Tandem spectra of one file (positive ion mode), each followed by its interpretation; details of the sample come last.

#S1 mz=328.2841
239.2370 2
127.1117 6 C8H15O+
123.1168 4
109.1013 9 C8H13+
100.0758 3
97.1011 5 C7H13+
95.0855 11 C7H11+
90.0549 100 C3H8NO2+
89.0597 2
85.1011 6 C6H13+
83.0854 7 C6H11+
81.0698 7 C6H9+
76.0393 19 C2H6NO2+
71.0855 10 C5H11+
69.0699 5 C5H9+
67.0543 4 C5H7+
62.0603 3
57.0701 23 C4H9+
Which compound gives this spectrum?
Ion C19H38NO3+, likely [M+H]+ of C19H37NO3; structure open. Likely class: Carboxylic acids and derivatives. Confidence 0.98. Retention time: 462 s.

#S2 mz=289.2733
249.1598 1
148.0963 1
130.0862 9
113.1327 2
113.0596 2
108.0735 2
107.0702 94 C4H11O3+ loss of C13H26
99.1166 3
97.1009 2
95.0854 1
90.0631 2
89.0596 100
86.1045 1
85.1011 32 C6H13+
83.0855 2
71.0855 60 C5H11+
69.0699 2
57.0701 61 C4H9+
Identity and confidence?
Ion C17H37O3+, likely [M+H]+ of C17H36O3; structure open. Likely class: Organooxygen compounds. Confidence 0.99. Retention time: 464 s.
Structure candidates for C17H36O3 [M+H]+, most likely first: 2-(2-tridecoxyethoxy)ethanol, CCCCCCCCCCCCCOCCOCCO, p=27% | something else, p=73%

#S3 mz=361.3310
152.0997 2
151.0963 36 C6H15O4+
133.0858 19
130.0862 9
111.1167 1
107.0701 8 C4H11O3+
99.1168 2
97.1010 3
95.0854 1
90.0628 2
89.0596 100
87.0439 2
85.1011 20 C6H13+
83.0854 3
73.0648 2
71.0855 27 C5H11+
69.0700 2
57.0701 28 C4H9+
Identity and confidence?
Ion formula C21H45O4+; adduct and structure open. Likely class: Organooxygen compounds. Confidence 0.99. Retention time: 479 s.

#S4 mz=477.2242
477.2242 100 precursor
389.1718 6 C23H26NaO4+ loss of C4H8O2
280.0660 3
279.0624 33 C15H12NaO4+ loss of C12H22O2
269.2472 2
261.1324 2 C12H21O6+
173.0804 2 C8H13O4+
171.0048 3
143.0699 3 C7H11O3+
133.0858 2
111.1167 18 C8H15+
91.0541 3 C7H7+
89.0595 5
87.0441 2 C4H7O2+
85.1012 2 C6H13+
71.0855 2 C5H11+
69.0699 12 C5H9+
57.0702 3 C4H9+
Best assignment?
Ion C27H34NaO6+, likely [M+Na]+ of C27H34O6; structure open. Confidence 0.94. Retention time: 479 s.
Structure candidates for C27H34O6 [M+Na]+, most likely first: CC(C)C(=O)OCC(C)(C)C(OC(=O)c1ccccc1C(=O)OCc1ccccc1)C(C)C, p=52% | CCCC(=O)OCC(C)(C)C(OC(=O)c1ccccc1C(=O)OCc1ccccc1)C(C)C, p=6% | something else, p=42%

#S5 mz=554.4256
537.3973 7 C28H57O9+ loss of NH3
285.2779 8 C18H37O2+
177.1119 13 C8H17O4+
147.1014 7 C7H15O3+
147.0651 11 C6H11O4+
133.0858 35 C6H13O3+
131.0702 9 C6H11O3+
103.0753 25 C5H11O2+
103.0389 100 C4H7O3+
97.1010 8 C7H13+
89.0596 67 C4H9O2+
87.0440 51 C4H7O2+
85.1011 27 C6H13+
73.0648 8 C4H9O+
73.0284 8 C3H5O2+
71.0855 42 C5H11+
59.0494 14 C3H7O+
57.0701 39 C4H9+
Identity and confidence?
Ion formula C28H60NO9+; adduct and structure open. Likely class: Carboxylic acids and derivatives. Confidence 1.00. Retention time: 480 s.

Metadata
Source given for the study: built environment
MS platform: Q Exactive
Extract: 50% ethanol
Surface location: couch_Rarmrest
Method: C18 positive ESI Q Exactive Plus
Material: cloth surface swab
Setting: office building
Dataset: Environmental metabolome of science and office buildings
